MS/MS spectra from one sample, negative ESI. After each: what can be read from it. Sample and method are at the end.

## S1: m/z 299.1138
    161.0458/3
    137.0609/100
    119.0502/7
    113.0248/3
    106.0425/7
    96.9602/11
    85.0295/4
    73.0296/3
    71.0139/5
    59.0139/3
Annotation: [M-H]- of C14H20O7. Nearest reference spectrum 2-[4-(2-hydroxyethyl)phenoxy]-6-(hydroxymethyl)oxane-3,4,5-triol, OCCc1ccc(OC2OC(CO)C(O)C(O)C2O)cc1; the fit is partial, so an isomer is as likely. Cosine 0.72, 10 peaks. Collision energy 27.5.
Peaks: 59.0139 C2H3O2-; 71.0139 C3H3O2-; 73.0296 C3H5O2-; 85.0295 C4H5O2-; 113.0248 C5H5O3- loss of C9H14O4; 119.0502 C8H7O- loss of C6H12O6; 137.0609 C8H9O2- loss of C6H10O5

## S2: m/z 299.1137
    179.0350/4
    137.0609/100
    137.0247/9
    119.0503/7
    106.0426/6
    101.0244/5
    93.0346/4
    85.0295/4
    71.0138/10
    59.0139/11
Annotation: C14H20O7, [M-H]-: 2-[4-(2-hydroxyethyl)phenoxy]-6-(hydroxymethyl)oxane-3,4,5-triol or an isomer (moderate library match). OCCc1ccc(OC2OC(CO)C(O)C(O)C2O)cc1. Collision energy 27.5.
Peaks: 59.0139 C2H3O2-; 71.0138 C3H3O2-; 85.0295 C4H5O2-; 93.0346 C6H5O-; 101.0244 C4H5O3- loss of C10H14O4; 119.0503 C8H7O- loss of C6H12O6; 137.0247 C7H5O3- loss of C7H14O4; 137.0609 C8H9O2- loss of C6H10O5; 179.0350 C9H7O4- loss of C5H12O3

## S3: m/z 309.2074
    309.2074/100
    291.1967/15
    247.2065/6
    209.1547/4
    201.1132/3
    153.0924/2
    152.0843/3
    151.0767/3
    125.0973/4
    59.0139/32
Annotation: Composition C18H29O4-; not identified further. Likely class: Fatty Acyls. Collision energy 27.5.
Peaks: 59.0139 C2H3O2-; 125.0973 C8H13O- loss of C10H16O3; 151.0767 C9H11O2- loss of C9H18O2; 153.0924 C9H13O2- loss of C9H16O2; 201.1132 C10H17O4- loss of C8H12; 209.1547 C13H21O2- loss of C5H8O2; 247.2065 C17H27O- loss of CH2O3; 291.1967 C18H27O3- loss of H2O; 309.2074 precursor

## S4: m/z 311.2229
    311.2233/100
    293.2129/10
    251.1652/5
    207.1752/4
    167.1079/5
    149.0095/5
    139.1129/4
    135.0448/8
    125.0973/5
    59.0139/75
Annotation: Likely formula C18H32O4 ([M-H]-, ion C18H31O4-). Collision energy 27.5.
Candidates for C18H32O4 [M-H]-, with the chance of each: CCCCCCCCCCC(OC(C)=O)C1CCCC(=O)O1, p=0.06; 8-[4-[(E)-oct-1-enyl]dioxetan-3-yl]octanoic acid, CCCCCCC=CC1OOC1CCCCCCCC(=O)O, p=0.04; none of these, p=0.90
Peaks: 59.0139 C2H3O2-; 125.0973 C8H13O- loss of C10H18O3; 135.0448 C8H7O2- loss of C10H24O2; 139.1129 C9H15O- loss of C9H16O3; 167.1079 C10H15O2- loss of C8H16O2; 207.1752 C14H23O- loss of C4H8O3; 251.1652 C15H23O3- loss of C3H8O; 293.2129 C18H29O3- loss of H2O; 311.2233 precursor

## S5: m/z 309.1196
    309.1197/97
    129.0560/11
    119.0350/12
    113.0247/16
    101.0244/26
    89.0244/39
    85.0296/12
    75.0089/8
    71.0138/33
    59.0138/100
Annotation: Likely formula C12H22O9 ([M-H]-, ion C12H21O9-). Collision energy 27.5.
Peaks: 59.0138 C2H3O2-; 71.0138 C3H3O2-; 75.0089 C2H3O3-; 85.0296 C4H5O2-; 89.0244 C3H5O3-; 101.0244 C4H5O3-; 113.0247 C5H5O3- loss of C7H16O6; 119.0350 C4H7O4- loss of C8H14O5; 129.0560 C6H9O3- loss of C6H12O6; 309.1197 precursor

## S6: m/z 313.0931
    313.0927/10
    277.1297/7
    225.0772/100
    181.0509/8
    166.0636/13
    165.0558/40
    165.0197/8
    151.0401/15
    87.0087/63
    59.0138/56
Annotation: Composition C14H17O8-; not identified further. Collision energy 27.5.
Peaks: 59.0138 C2H3O2-; 87.0087 C3H3O3-; 151.0401 C8H7O3- loss of C6H10O5; 165.0197 C8H5O4- loss of C6H12O4; 165.0558 C9H9O3- loss of C5H8O5; 166.0636 C9H10O3-•; 181.0509 C9H9O4- loss of C5H8O4; 225.0772 C11H13O5- loss of C3H4O3; 313.0927 precursor

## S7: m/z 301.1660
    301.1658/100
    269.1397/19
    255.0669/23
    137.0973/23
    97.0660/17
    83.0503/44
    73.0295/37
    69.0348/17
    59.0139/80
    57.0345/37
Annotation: Likely formula C15H26O6 ([M-H]-, ion C15H25O6-). Collision energy 27.5.
Peaks: 57.0345 C3H5O-; 59.0139 C2H3O2-; 69.0348 C4H5O-; 73.0295 C3H5O2-; 83.0503 C5H7O-; 97.0660 C6H9O-; 137.0973 C9H13O- loss of C6H12O5; 269.1397 C14H21O5- loss of CH4O; 301.1658 precursor

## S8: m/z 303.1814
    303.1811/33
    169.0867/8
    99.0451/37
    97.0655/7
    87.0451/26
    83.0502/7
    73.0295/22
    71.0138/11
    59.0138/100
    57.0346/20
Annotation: Likely formula C15H28O6 ([M-H]-, ion C15H27O6-). Collision energy 27.5.
Peaks: 57.0346 C3H5O-; 59.0138 C2H3O2-; 71.0138 C3H3O2-; 73.0295 C3H5O2-; 83.0502 C5H7O-; 87.0451 C4H7O2-; 97.0655 C6H9O-; 99.0451 C5H7O2-; 169.0867 C9H13O3- loss of C6H14O3; 303.1811 precursor

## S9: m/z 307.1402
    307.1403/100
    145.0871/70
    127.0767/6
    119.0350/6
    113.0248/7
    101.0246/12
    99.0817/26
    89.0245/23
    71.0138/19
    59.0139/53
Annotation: Likely formula C13H24O8 ([M-H]-, ion C13H23O8-). Likely class: Fatty Acyls. Collision energy 27.5.
Peaks: 59.0139 C2H3O2-; 71.0138 C3H3O2-; 89.0245 C3H5O3-; 99.0817 C6H11O-; 101.0246 C4H5O3-; 113.0248 C5H5O3- loss of C8H18O5; 119.0350 C4H7O4- loss of C9H16O4; 127.0767 C7H11O2- loss of C6H12O6; 145.0871 C7H13O3- loss of C6H10O5; 307.1403 precursor

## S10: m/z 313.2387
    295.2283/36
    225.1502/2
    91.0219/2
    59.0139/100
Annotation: Ion formula probably C18H33O4-. Collision energy 27.5.
Peaks: 59.0139 C2H3O2-; 295.2283 C18H31O3- loss of H2O

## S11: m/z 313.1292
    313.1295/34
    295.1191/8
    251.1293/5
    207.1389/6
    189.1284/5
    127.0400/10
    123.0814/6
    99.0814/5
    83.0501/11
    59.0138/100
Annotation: Likely formula C15H22O7 ([M-H]-, ion C15H21O7-). Collision energy 27.5.
Peaks: 59.0138 C2H3O2-; 83.0501 C5H7O-; 99.0814 C6H11O-; 123.0814 C8H11O- loss of C7H10O6; 127.0400 C6H7O3- loss of C9H14O4; 189.1284 C13H17O- loss of C2H4O6; 207.1389 C13H19O2- loss of C2H2O5; 251.1293 C14H19O4- loss of CH2O3; 295.1191 C15H19O6- loss of H2O; 313.1295 precursor

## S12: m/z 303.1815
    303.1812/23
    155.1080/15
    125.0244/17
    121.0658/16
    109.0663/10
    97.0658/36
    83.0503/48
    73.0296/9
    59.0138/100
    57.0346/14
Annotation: Composition C15H27O6-; not identified further. Collision energy 27.5.
Peaks: 57.0346 C3H5O-; 59.0138 C2H3O2-; 73.0296 C3H5O2-; 83.0503 C5H7O-; 97.0658 C6H9O-; 109.0663 C7H9O- loss of C8H18O5; 121.0658 C8H9O- loss of C7H18O5; 125.0244 C6H5O3- loss of C9H22O3; 155.1080 C9H15O2- loss of C6H12O4; 303.1812 precursor

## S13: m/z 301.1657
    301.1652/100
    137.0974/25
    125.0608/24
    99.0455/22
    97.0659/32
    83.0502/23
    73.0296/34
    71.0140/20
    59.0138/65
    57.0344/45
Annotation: Likely formula C15H26O6 ([M-H]-, ion C15H25O6-). Collision energy 27.5.
Peaks: 57.0344 C3H5O-; 59.0138 C2H3O2-; 71.0140 C3H3O2-; 73.0296 C3H5O2-; 83.0502 C5H7O-; 97.0659 C6H9O-; 99.0455 C5H7O2-; 125.0608 C7H9O2- loss of C8H16O4; 137.0974 C9H13O- loss of C6H12O5; 301.1652 precursor

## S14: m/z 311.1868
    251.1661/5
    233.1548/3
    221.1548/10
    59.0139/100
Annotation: Composition C17H27O5-; not identified further. Collision energy 27.5.
Peaks: 59.0139 C2H3O2-; 221.1548 C14H21O2- loss of C3H6O3; 251.1661 C15H23O3- loss of C2H4O2

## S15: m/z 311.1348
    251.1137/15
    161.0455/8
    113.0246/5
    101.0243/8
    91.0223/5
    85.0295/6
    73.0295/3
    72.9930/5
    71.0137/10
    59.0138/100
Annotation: Composition C12H23O9-; not identified further. Collision energy 27.5.
Peaks: 59.0138 C2H3O2-; 71.0137 C3H3O2-; 72.9930 C2HO3-; 85.0295 C4H5O2-; 101.0243 C4H5O3-; 113.0246 C5H5O3- loss of C7H18O6; 161.0455 C6H9O5- loss of C6H14O4; 251.1137 C10H19O7- loss of C2H4O2

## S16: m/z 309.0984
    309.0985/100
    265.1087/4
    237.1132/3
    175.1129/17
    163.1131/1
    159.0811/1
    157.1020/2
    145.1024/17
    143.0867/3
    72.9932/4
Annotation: Likely formula C15H18O7 ([M-H]-, ion C15H17O7-). Collision energy 27.5.
Peaks: 72.9932 C2HO3-; 143.0867 C11H11- loss of C4H6O7; 145.1024 C11H13- loss of C4H4O7; 157.1020 C12H13- loss of C3H4O7; 159.0811 C11H11O- loss of C4H6O6; 163.1131 C11H15O- loss of C4H2O6; 175.1129 C12H15O- loss of C3H2O6; 237.1132 C13H17O4- loss of C2O3; 265.1087 C14H17O5- loss of CO2; 309.0985 precursor

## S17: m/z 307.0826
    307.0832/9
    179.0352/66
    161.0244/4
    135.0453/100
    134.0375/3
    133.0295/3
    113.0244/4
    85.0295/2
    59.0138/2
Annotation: Likely formula C15H16O7 ([M-H]-, ion C15H15O7-). Collision energy 27.5.
Peaks: 135.0453 C8H7O2- loss of C7H8O5; 161.0244 C9H5O3- loss of C6H10O4; 179.0352 C9H7O4- loss of C6H8O3; 307.0832 precursor

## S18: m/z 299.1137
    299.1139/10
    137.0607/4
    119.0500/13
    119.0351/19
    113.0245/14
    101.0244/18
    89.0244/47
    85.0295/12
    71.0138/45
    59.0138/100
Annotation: Salidroside, C14H20O7, [M-H]-, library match (level 2). SMILES OCC1OC(OCCc2ccc(O)cc2)C(O)C(O)C1O Isomers are not excluded. Class: Organic oxygen compounds / Organooxygen compounds. Collision energy 27.5.
Peaks: 59.0138 C2H3O2-; 71.0138 C3H3O2-; 85.0295 C4H5O2-; 89.0244 C3H5O3-; 101.0244 C4H5O3- loss of C10H14O4; 113.0245 C5H5O3- loss of C9H14O4; 119.0351 C4H7O4- loss of C10H12O3; 119.0500 C8H7O- loss of C6H12O6; 137.0607 C8H9O2- loss of C6H10O5; 299.1139 precursor

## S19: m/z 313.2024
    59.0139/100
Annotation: Likely formula C17H30O5 ([M-H]-, ion C17H29O5-). Collision energy 27.5.
Peaks: 59.0139 C2H3O2-

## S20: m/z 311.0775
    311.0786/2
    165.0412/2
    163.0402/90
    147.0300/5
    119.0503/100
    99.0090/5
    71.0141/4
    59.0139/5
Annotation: Likely formula C14H16O8 ([M-H]-, ion C14H15O8-). Likely class: Cinnamic acids and derivatives. Collision energy 27.5.
Peaks: 59.0139 C2H3O2-; 99.0090 C4H3O3-; 119.0503 C8H7O- loss of C6H8O7; 147.0300 C5H7O5- loss of C9H8O3; 163.0402 C9H7O3- loss of C5H8O5; 311.0786 precursor

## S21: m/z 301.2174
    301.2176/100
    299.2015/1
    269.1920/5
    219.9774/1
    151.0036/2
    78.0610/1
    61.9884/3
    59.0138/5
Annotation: Composition C20H29O2-; not identified further. Collision energy 27.5.
Peaks: 59.0138 C2H3O2-; 269.1920 C19H25O- loss of CH4O; 301.2176 precursor

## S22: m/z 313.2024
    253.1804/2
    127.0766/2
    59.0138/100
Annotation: Likely formula C17H30O5 ([M-H]-, ion C17H29O5-). Collision energy 27.5.
Peaks: 59.0138 C2H3O2-

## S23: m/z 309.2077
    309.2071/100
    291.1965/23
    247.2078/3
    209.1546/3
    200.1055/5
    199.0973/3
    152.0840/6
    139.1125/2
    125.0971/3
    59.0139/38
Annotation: Composition C18H29O4-; not identified further. Collision energy 27.5.
Peaks: 59.0139 C2H3O2-; 125.0971 C8H13O- loss of C10H16O3; 139.1125 C9H15O- loss of C9H14O3; 152.0840 C9H12O2-•; 199.0973 C10H15O4- loss of C8H14; 209.1546 C13H21O2- loss of C5H8O2; 247.2078 C17H27O- loss of CH2O3; 291.1965 C18H27O3- loss of H2O; 309.2071 precursor

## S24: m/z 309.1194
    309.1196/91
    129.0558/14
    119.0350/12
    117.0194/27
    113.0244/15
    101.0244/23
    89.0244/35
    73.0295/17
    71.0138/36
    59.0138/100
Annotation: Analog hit: Trehalose | OCC1OC(OC2OC(CO)C(O)C(O)C2O)C(O)C(O)C1O | [M-H]- | delta -31.9898 | -O2. Likely C12H22O9, observed as [M-H]-. Probably two oxygens fewer; the site is not known. The scaffold is a hypothesis. Collision energy 27.5.
Peaks: 59.0138 C2H3O2-; 71.0138 C3H3O2-; 73.0295 C3H5O2-; 89.0244 C3H5O3-; 101.0244 C4H5O3-; 113.0244 C5H5O3- loss of C7H16O6; 119.0350 C4H7O4- loss of C8H14O5; 129.0558 C6H9O3- loss of C6H12O6; 309.1196 precursor

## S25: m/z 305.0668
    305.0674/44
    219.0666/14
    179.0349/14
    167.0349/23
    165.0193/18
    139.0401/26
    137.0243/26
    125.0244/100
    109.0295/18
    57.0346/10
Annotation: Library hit: Epigallocatechin; C15H14O7; [M-H]-; Oc1cc(O)c2c(c1)OC(c1cc(O)c(O)c(O)c1)C(O)C2. Collision energy 27.5.
Peaks: 57.0346 C3H5O-; 109.0295 C6H5O2- loss of C9H8O5; 125.0244 C6H5O3- from *c1cc(O)c(O)c(O)c1; 137.0243 C7H5O3- loss of C8H8O4; 139.0401 C7H7O3- loss of C8H6O4; 165.0193 C8H5O4- loss of C7H8O3; 167.0349 C8H7O4- loss of C7H6O3; 179.0349 C9H7O4- from *C1Oc2cc(O)cc(O)c2CC1O; 219.0666 C12H11O4- loss of C3H2O3; 305.0674 precursor

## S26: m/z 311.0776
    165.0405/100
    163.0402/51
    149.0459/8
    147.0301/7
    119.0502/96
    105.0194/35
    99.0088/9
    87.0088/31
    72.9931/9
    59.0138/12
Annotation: Likely formula C14H16O8 ([M-H]-, ion C14H15O8-). Collision energy 27.5.
Peaks: 59.0138 C2H3O2-; 72.9931 C2HO3-; 87.0088 C3H3O3-; 99.0088 C4H3O3-; 105.0194 C3H5O4-; 119.0502 C8H7O- loss of C6H8O7; 147.0301 C5H7O5- loss of C9H8O3; 149.0459 C5H9O5- loss of C9H6O3; 163.0402 C9H7O3- loss of C5H8O5; 165.0405 C5H9O6- loss of C9H6O2

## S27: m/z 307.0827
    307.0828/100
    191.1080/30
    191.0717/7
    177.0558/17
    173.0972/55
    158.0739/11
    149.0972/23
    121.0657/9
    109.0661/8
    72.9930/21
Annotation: Likely formula C15H16O7 ([M-H]-, ion C15H15O7-). Collision energy 27.5.
Candidates for C15H16O7 [M-H]-, with the chance of each: CC1C2=C3OC1CC(=O)C1(C)COC(=O)C1(O)C(C2)OC3=O, p=0.07; CC1C(=O)C=C2C13CC(OC(=O)C3O)C1(O)C(=O)OCC21C, p=0.07; none of these, p=0.86
Peaks: 72.9930 C2HO3-; 109.0661 C7H9O- loss of C8H6O6; 121.0657 C8H9O- loss of C7H6O6; 158.0739 C11H10O-•; 173.0972 C12H13O- loss of C3H2O6; 177.0558 C10H9O3- loss of C5H6O4; 191.0717 C11H11O3- loss of C4H4O4; 191.1080 C12H15O2- loss of C3O5; 307.0828 precursor

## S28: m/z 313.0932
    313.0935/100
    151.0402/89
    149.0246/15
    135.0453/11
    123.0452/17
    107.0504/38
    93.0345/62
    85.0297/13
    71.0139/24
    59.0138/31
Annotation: Likely formula C14H18O8 ([M-H]-, ion C14H17O8-). Collision energy 27.5.
Peaks: 59.0138 C2H3O2-; 71.0139 C3H3O2-; 85.0297 C4H5O2-; 93.0345 C6H5O-; 107.0504 C7H7O-; 123.0452 C7H7O2- loss of C7H10O6; 135.0453 C8H7O2- loss of C6H10O6; 149.0246 C8H5O3- loss of C6H12O5; 151.0402 C8H7O3- loss of C6H10O5; 313.0935 precursor

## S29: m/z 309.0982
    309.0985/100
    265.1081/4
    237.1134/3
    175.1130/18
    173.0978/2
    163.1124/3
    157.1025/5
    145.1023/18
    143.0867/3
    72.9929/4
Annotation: Likely formula C15H18O7 ([M-H]-, ion C15H17O7-). Collision energy 27.5.
Peaks: 72.9929 C2HO3-; 143.0867 C11H11- loss of C4H6O7; 145.1023 C11H13- loss of C4H4O7; 157.1025 C12H13- loss of C3H4O7; 163.1124 C11H15O- loss of C4H2O6; 173.0978 C12H13O- loss of C3H4O6; 175.1130 C12H15O- loss of C3H2O6; 237.1134 C13H17O4- loss of C2O3; 265.1081 C14H17O5- loss of CO2; 309.0985 precursor

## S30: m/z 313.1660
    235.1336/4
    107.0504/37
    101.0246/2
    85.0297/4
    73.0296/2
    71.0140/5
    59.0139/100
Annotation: Ion formula probably C16H25O6-. Collision energy 27.5.
Peaks: 59.0139 C2H3O2-; 71.0140 C3H3O2-; 107.0504 C7H7O-

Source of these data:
Organism listed for the study: Illicium henryi
Acquired on: Q Exactive
Data set: Reference metabolome of Illicium henryi, several tissues, redundant spectra removed
